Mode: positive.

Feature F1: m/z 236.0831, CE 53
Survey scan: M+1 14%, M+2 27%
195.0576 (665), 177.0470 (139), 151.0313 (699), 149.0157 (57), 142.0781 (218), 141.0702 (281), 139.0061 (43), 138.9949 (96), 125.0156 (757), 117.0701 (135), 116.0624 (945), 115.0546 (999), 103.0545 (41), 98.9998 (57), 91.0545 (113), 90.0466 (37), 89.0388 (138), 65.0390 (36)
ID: The ion is C13H15ClNO+. Observed at 420 s.
Peak formulas, by exact mass: 89.0388 C7H5+; 91.0545 C7H7+; 98.9998 C5H4Cl+; 103.0545 C8H7+; 115.0546 C9H7+; 116.0624 C9H8+•; 117.0701 C9H9+; 125.0156 C7H6Cl+; 138.9949 C7H4ClO+ loss of C6H11N; 141.0702 C11H9+ loss of C2H6ClNO; 142.0781 C11H10+•; 149.0157 C9H6Cl+ loss of C4H9NO; 151.0313 C9H8Cl+ loss of C4H7NO; 177.0470 C11H10Cl+ loss of C2H5NO; 195.0576 C11H12ClO+ loss of C2H3N

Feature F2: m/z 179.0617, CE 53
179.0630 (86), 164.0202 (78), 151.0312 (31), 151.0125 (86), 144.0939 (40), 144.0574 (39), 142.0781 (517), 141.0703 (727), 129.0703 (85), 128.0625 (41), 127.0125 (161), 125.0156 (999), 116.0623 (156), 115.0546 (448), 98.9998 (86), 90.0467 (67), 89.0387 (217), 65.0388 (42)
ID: The ion is C11H12Cl+. May be an in-source fragment. Observed at 424 s.
Peak formulas, by exact mass: 65.0388 C5H5+; 89.0387 C7H5+ loss of C4H7Cl; 98.9998 C5H4Cl+ loss of C6H8; 115.0546 C9H7+ loss of C2H5Cl; 116.0623 C9H8+•; 125.0156 C7H6Cl+ loss of C4H6; 129.0703 C10H9+ loss of CH3Cl; 179.0630 C11H12Cl+ precursor

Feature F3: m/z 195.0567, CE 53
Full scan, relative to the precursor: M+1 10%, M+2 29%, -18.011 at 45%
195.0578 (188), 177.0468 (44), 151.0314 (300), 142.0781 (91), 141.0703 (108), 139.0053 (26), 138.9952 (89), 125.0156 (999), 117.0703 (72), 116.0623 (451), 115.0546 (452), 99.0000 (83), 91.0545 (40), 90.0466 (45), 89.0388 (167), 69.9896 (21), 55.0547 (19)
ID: The ion is C11H12ClO+. Observed at 426 s.
Peak formulas, by exact mass: 89.0388 C7H5+; 99.0000 C5H4Cl+ loss of C6H8O; 115.0546 C9H7+ loss of C2H5ClO; 116.0623 C9H8+•; 117.0703 C9H9+ loss of C2H3ClO; 125.0156 C7H6Cl+ loss of C4H6O; 138.9952 C7H4ClO+ loss of C4H8; 141.0703 C11H9+ loss of H3ClO; 151.0314 C9H8Cl+ loss of C2H4O; 177.0468 C11H10Cl+ loss of H2O; 195.0578 C11H12ClO+ precursor

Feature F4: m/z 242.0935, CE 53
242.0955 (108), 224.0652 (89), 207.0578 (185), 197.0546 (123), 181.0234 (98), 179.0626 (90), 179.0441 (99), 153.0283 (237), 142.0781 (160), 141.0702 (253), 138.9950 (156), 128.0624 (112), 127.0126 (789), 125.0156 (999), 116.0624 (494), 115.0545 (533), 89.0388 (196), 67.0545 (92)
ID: The ion is C12H17ClNO2+. Another ion of the same compound would help confirm this. Observed at 426 s.
Peak formulas, by exact mass: 67.0545 C5H7+; 89.0388 C7H5+; 115.0545 C9H7+; 116.0624 C9H8+•; 125.0156 C7H6Cl+; 128.0624 C10H8+•; 138.9950 C7H4ClO+; 141.0702 C11H9+; 142.0781 C11H10+•; 179.0626 C11H12Cl+ loss of CH5NO2; 207.0578 C12H12ClO+ loss of H2O + NH3; 242.0955 C12H17ClNO2+ precursor

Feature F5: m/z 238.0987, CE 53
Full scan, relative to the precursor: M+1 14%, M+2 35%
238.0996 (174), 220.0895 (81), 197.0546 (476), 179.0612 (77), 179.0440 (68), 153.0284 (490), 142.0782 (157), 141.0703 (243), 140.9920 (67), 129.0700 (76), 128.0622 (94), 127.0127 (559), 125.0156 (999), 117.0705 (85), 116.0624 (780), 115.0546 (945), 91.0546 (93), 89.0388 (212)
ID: The ion is C13H17ClNO+. Class: Benzene and substituted derivatives. Observed at 423 s.
Peak formulas, by exact mass: 89.0388 C7H5+; 91.0546 C7H7+; 115.0546 C9H7+; 116.0624 C9H8+•; 117.0705 C9H9+; 125.0156 C7H6Cl+; 129.0700 C10H9+; 141.0703 C11H9+ loss of C2H8ClNO; 142.0782 C11H10+•; 220.0895 C13H15ClN+ loss of H2O; 238.0996 C13H17ClNO+ precursor

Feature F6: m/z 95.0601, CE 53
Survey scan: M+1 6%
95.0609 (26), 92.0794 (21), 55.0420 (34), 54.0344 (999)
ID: The ion is C5H7N2+. Observed at 423 s.
Peak formulas, by exact mass: 54.0344 C3H4N+ loss of C2H3N; 95.0609 C5H7N2+ precursor

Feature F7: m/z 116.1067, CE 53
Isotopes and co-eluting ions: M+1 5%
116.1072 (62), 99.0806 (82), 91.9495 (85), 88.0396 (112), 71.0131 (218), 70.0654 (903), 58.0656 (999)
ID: The ion is C6H14NO+. Observed at 433 s.
Peak formulas, by exact mass: 58.0656 C3H8N+ loss of C3H6O; 70.0654 C4H8N+ loss of C2H6O; 99.0806 C6H11O+ loss of NH3; 116.1072 C6H14NO+ precursor

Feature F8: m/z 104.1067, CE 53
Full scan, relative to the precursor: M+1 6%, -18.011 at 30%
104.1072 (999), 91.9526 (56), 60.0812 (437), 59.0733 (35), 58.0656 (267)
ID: C5H14NO, seen as [M]+; assigned to Choline, C[N+](C)(C)CCO. Class: Organonitrogen compounds. Observed at 417 s.
Candidates for C5H14NO [M]+, with the chance of each: 0.92 Choline, C[N+](C)(C)CCO; 0.08 none of these
Peak formulas, by exact mass: 58.0656 C3H8N+ dimethyliminium; 60.0812 C3H10N+ protonated trimethylamine; 104.1072 C5H14NO+ precursor

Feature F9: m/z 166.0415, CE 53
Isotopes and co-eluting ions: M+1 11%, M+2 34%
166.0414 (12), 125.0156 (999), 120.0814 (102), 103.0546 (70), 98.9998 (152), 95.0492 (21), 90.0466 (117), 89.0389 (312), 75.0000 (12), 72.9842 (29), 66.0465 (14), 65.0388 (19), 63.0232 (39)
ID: The ion is C9H9ClN+. Class: Benzene and substituted derivatives. Observed at 427 s.
Peak formulas, by exact mass: 89.0389 C7H5+ loss of C2H4ClN; 90.0466 C7H6+•; 98.9998 C5H4Cl+ loss of C4H5N; 103.0546 C8H7+ loss of CH2ClN; 125.0156 C7H6Cl+ loss of C2H3N; 166.0414 C9H9ClN+ precursor

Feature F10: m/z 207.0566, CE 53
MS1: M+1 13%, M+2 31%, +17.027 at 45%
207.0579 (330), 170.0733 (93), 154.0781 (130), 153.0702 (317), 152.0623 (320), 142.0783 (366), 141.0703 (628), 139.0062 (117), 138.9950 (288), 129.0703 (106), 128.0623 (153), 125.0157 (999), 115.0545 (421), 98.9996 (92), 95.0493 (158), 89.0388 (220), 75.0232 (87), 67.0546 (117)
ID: The ion is C12H12ClO+. May be an in-source fragment of F4. Observed at 423 s.
Peak formulas, by exact mass: 67.0546 C5H7+; 89.0388 C7H5+; 95.0493 C6H7O+; 98.9996 C5H4Cl+; 115.0545 C9H7+ loss of C3H5ClO; 125.0157 C7H6Cl+ loss of C5H6O; 128.0623 C10H8+•; 129.0703 C10H9+ loss of C2H3ClO; 138.9950 C7H4ClO+ loss of C5H8; 141.0703 C11H9+ loss of CH3ClO; 142.0783 C11H10+•; 153.0702 C12H9+ loss of H3ClO; 154.0781 C12H10+•; 207.0579 C12H12ClO+ precursor

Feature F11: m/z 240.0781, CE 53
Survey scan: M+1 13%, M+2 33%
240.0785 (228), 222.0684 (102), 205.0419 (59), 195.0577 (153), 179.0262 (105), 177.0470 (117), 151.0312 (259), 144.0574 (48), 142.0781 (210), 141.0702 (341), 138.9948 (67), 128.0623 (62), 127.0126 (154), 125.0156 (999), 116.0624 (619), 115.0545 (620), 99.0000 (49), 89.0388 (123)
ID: The ion is C12H15ClNO2+. Class: Benzene and substituted derivatives. Observed at 430 s.
Peak formulas, by exact mass: 89.0388 C7H5+; 99.0000 C5H4Cl+; 115.0545 C9H7+; 116.0624 C9H8+•; 125.0156 C7H6Cl+; 138.9948 C7H4ClO+; 141.0702 C11H9+ loss of CH6ClNO2; 142.0781 C11H10+•; 144.0574 C7H11ClN+ loss of C5H4O2; 151.0312 C9H8Cl+ loss of C3H7NO2; 177.0470 C11H10Cl+ loss of CH5NO2; 179.0262 C10H8ClO+ loss of C2H7NO; 195.0577 C11H12ClO+ loss of CH3NO; 205.0419 C12H10ClO+ loss of H2O + NH3; 222.0684 C12H13ClNO+ loss of H2O; 240.0785 C12H15ClNO2+ precursor

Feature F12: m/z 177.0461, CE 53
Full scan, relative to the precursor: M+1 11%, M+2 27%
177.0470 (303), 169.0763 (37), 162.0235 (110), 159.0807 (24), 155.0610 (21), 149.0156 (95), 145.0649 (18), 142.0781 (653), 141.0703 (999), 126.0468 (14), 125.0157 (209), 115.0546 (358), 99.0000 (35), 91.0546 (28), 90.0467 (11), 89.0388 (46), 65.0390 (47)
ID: The ion is C11H10Cl+. May be an in-source fragment. Observed at 416 s.
Peak formulas, by exact mass: 65.0390 C5H5+; 89.0388 C7H5+ loss of C4H5Cl; 115.0546 C9H7+ loss of C2H3Cl; 125.0157 C7H6Cl+ loss of C4H4; 141.0703 C11H9+ loss of HCl; 142.0781 C11H10+•; 149.0156 C9H6Cl+ loss of C2H4; 162.0235 C10H7Cl+•; 177.0470 C11H10Cl+ precursor

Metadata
Species: Rattus norvegicus
MS platform: Thermo Q Exactive Orbitrap
Sample: health: control (group housed); material: serum; time: 3 weeks treatment; treatment: vehicle (saline); group: Control; chromatography: HILIC; SeQuant ZIC-HILIC (150 x 2.1mm,5um)
Title: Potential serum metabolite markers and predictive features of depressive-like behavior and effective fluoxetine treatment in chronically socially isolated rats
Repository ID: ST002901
